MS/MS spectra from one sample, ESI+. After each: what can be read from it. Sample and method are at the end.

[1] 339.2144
Top [over 70%]: [89.059]
High [30 to 70%]: [121.064 [C8H9O+] / 133.064 [C9H9O+] / 147.079 [C10H11O+ (C9H20O4 lost)] / 189.126 [C13H17O+ (C6H14O4 lost)]]
Mid [10 to 30%]: [107.048 [C7H7O+] / 133.085 / 163.111 [C11H15O+ (C8H16O4 lost)] / 233.152 [C15H21O2+ (C4H10O3 lost)] / 339.215 [precursor]]
Low [up to 10%]: [87.044 [C4H7O2+] / 105.069 [C8H9+] / 119.085 [C9H11+] / 133.100 [C10H13+] / 159.079 [C11H11O+ (C8H20O4 lost)] / 161.095 [C11H13O+ (C8H18O4 lost)] / 161.131 [C12H17+ (C7H14O5 lost)] / 173.095 [C12H13O+ (C7H18O4 lost)] / 177.111 / 321.204 [C19H29O4+ (H2O lost)]]
The ion is C19H31O5+. Confidence 0.99. Eluted at 8.6 min.

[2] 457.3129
Top [over 70%]: [89.059]
High [30 to 70%]: [121.064 [C8H9O+] / 133.064 [C9H9O+] / 133.085 / 147.079 [C10H11O+]]
Mid [10 to 30%]: [83.085 [C6H11+] / 87.044 [C4H7O2+] / 125.132 [C9H17+] / 149.095 [C10H13O+] / 161.095 [C11H13O+] / 165.090 [C10H13O2+] / 175.111 [C12H15O+] / 191.105 [C12H15O2+] / 245.188 [C17H25O+] / 289.214 / 315.178 [C16H27O6+ (C9H18O lost)]]
Low [up to 10%]: [91.054 [C7H7+] / 93.069 [C7H9+] / 105.069 [C8H9+] / 119.085 [C9H11+] / 135.079 [C9H11O+] / 143.142 [C9H19O+] / 145.100 [C11H13+] / 159.079 [C11H11O+] / 173.095 [C12H13O+] / 177.111 / 193.121 [C12H17O2+] / 205.121 [C13H17O2+] / 209.115 [C12H17O3+] / 219.137 [C14H19O2+] / 369.225 [C20H33O6+ (C5H12O lost)] / 439.304]
C25H45O7+; most likely C25H44O7 as [M+H]+. No structure assigned. Confidence 0.91. Eluted at 8.6 min.

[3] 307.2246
Top [over 70%]: [121.064 [C8H9O+ (C11H22O2 lost)]]
High [30 to 70%]: [107.048 [C7H7O+] / 147.079 [C10H11O+ (C9H20O2 lost)] / 149.095 [C10H13O+ (C9H18O2 lost)] / 209.116 [C12H17O3+ (C7H14 lost)] / 237.147 [C14H21O3+ (C5H10 lost)]]
Mid [10 to 30%]: [89.059 / 133.064 [C9H9O+ (C10H22O2 lost)] / 135.079 [C9H11O+ (C10H20O2 lost)] / 161.095 [C11H13O+ (C8H18O2 lost)] / 175.111 [C12H15O+ (C7H16O2 lost)] / 195.100 [C11H15O3+ (C8H16 lost)] / 223.131 [C13H19O3+ (C6H12 lost)] / 245.188 [C17H25O+ (C2H6O2 lost)] / 307.224 [precursor]]
Low [up to 10%]: [83.085 [C6H11+] / 91.054 [C7H7+] / 105.069 [C8H9+] / 119.048 [C8H7O+ (C11H24O2 lost)] / 119.085 [C9H11+ (C10H20O3 lost)] / 163.111 [C11H15O+ (C8H16O2 lost)] / 189.126 [C13H17O+ (C6H14O2 lost)] / 191.105 [C12H15O2+ (C7H16O lost)] / 251.162 [C15H23O3+ (C4H8 lost)] / 289.214 [C19H29O2+ (H2O lost)]]
The ion is C19H31O3+. Confidence 1.00. Eluted at 8.6 min.

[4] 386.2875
Top [over 70%]: [89.059 / 121.064 [C8H9O+] / 133.085 / 227.126 [C12H19O4+ (C9H21NO lost)] / 253.142]
High [30 to 70%]: [83.085 [C6H11+] / 125.132 [C9H17+] / 147.079 [C10H11O+] / 165.090 [C10H13O2+] / 267.157]
Mid [10 to 30%]: [133.064 [C9H9O+] / 135.079 [C9H11O+] / 143.142 [C9H19O+] / 161.095 [C11H13O+] / 191.105 [C12H15O2+ (C9H25NO3 lost)] / 281.173 / 289.214 [C19H29O2+ (C2H11NO3 lost)] / 295.189 / 309.204 [C18H29O4+ (C3H11NO lost)] / 351.251 [C21H35O4+ (H2O + NH3 lost)]]
Low [up to 10%]: [87.044 [C4H7O2+] / 93.069 [C7H9+] / 107.048 [C7H7O+] / 119.085 [C9H11+] / 139.074 [C8H11O2+] / 149.095 [C10H13O+] / 163.111 [C11H15O+] / 175.111 [C12H15O+] / 205.121 [C13H17O2+ (C8H23NO3 lost)] / 209.116 [C12H17O3+ (C9H23NO2 lost)] / 235.132 / 245.189]
C21H40NO5+; most likely C21H36O5 as [M+NH4]+. No structure assigned. Confidence 1.00. Eluted at 8.6 min.

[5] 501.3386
Top [over 70%]: [89.059]
High [30 to 70%]: [133.085 / 147.079 [C10H11O+] / 289.214]
Mid [10 to 30%]: [83.085 [C6H11+] / 87.044 [C4H7O2+] / 121.064 [C8H9O+] / 133.064 [C9H9O+] / 161.095 [C11H13O+] / 165.090 [C10H13O2+] / 175.111 [C12H15O+] / 177.111 / 191.105 [C12H15O2+] / 245.189 [C17H25O+]]
Low [up to 10%]: [93.069 [C7H9+] / 119.085 [C9H11+] / 125.132 [C9H17+] / 131.069 [C6H11O3+] / 135.079 [C9H11O+] / 149.095 [C10H13O+] / 173.095 [C12H13O+] / 193.121 [C12H17O2+] / 205.121 [C13H17O2+] / 209.116 [C12H17O3+] / 219.137 [C14H19O2+] / 271.204 [C19H27O+] / 359.204 [C18H31O7+ (C9H18O lost)] / 413.251 [C22H37O7+ (C5H12O lost)]]
C27H49O8+; most likely C27H48O8 as [M+H]+. No structure assigned. Confidence 0.97. Eluted at 8.7 min.

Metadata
Source given for the study: environmental samples
MS platform: Q Exactive
Bloom: 3
Material: sea spray aerosol
Setting: BEAST 2018 mesocosm experiment
Data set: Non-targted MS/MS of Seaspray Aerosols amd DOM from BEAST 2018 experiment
